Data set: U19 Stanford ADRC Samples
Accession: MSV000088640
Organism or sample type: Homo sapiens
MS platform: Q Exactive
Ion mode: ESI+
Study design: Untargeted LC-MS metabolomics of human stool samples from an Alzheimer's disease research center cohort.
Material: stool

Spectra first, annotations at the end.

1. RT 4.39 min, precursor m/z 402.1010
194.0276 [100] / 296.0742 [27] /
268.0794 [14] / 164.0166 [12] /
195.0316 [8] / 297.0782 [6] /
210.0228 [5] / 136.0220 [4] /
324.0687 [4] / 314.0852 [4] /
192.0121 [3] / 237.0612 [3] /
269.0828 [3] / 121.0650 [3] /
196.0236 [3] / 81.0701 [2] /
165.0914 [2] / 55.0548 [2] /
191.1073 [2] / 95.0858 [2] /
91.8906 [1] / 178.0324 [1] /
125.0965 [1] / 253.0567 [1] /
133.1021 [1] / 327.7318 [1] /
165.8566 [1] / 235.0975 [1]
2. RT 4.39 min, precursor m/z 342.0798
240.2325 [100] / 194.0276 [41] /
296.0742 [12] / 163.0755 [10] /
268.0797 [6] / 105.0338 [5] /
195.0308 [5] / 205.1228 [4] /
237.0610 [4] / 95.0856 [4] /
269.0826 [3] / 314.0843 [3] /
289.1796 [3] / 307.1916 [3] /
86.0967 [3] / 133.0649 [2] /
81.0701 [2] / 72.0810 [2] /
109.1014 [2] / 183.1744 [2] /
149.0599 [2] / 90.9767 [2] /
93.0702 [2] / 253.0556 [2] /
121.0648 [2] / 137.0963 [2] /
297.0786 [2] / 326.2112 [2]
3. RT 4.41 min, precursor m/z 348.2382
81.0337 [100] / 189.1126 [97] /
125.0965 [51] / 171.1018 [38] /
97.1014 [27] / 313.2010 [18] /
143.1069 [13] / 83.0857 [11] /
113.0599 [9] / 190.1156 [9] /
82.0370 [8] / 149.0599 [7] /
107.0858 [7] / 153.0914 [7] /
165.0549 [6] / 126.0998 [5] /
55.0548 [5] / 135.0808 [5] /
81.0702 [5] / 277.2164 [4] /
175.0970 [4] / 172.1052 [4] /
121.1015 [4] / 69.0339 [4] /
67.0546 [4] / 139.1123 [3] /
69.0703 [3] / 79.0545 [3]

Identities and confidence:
1 (402.1010): Likely formula C20H19NO6S ([M+H]+, ion C20H20NO6S+).
Ranked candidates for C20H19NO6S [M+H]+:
  COc1ccc(C2Sc3ccccc3N(CC(=O)O)C(=O)C2OC(C)=O)cc1 39%
  other 61%
Assigned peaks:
  m/z 136.0220 C7H6NS+
  m/z 164.0166 C8H6NOS+
  m/z 194.0276 C9H8NO2S+
  m/z 210.0228 C9H8NO3S+ (loss of C11H12O3)
  m/z 268.0794 C16H14NOS+ (loss of C4H6O5)
  m/z 296.0742 C17H14NO2S+ (loss of C3H6O4)
  m/z 324.0687 C18H14NO3S+ (loss of C2H6O3)
2 (342.0798): Unknown.
3 (348.2382): Likely formula C17H30O6 ([M+NH4]+, ion C17H34NO6+). Class: Fatty Acyls.
Assigned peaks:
  m/z 55.0548 C4H7+
  m/z 81.0337 C5H5O+
  m/z 81.0702 C6H9+
  m/z 83.0857 C6H11+
  m/z 97.1014 C7H13+
  m/z 107.0858 C8H11+
  m/z 113.0599 C6H9O2+
  m/z 125.0965 C8H13O+
  m/z 135.0808 C9H11O+
  m/z 143.1069 C8H15O2+
  m/z 149.0599 C9H9O2+ (loss of C8H25NO4)
  m/z 153.0914 C9H13O2+ (loss of C8H21NO4)
  m/z 165.0549 C9H9O3+ (loss of C8H25NO3)
  m/z 171.1018 C9H15O3+ (loss of C8H19NO3)
  m/z 175.0970 C8H15O4+ (loss of C9H19NO2)
  m/z 189.1126 C9H17O4+ (loss of C8H17NO2)
  m/z 313.2010 C17H29O5+ (loss of H2O + NH3)
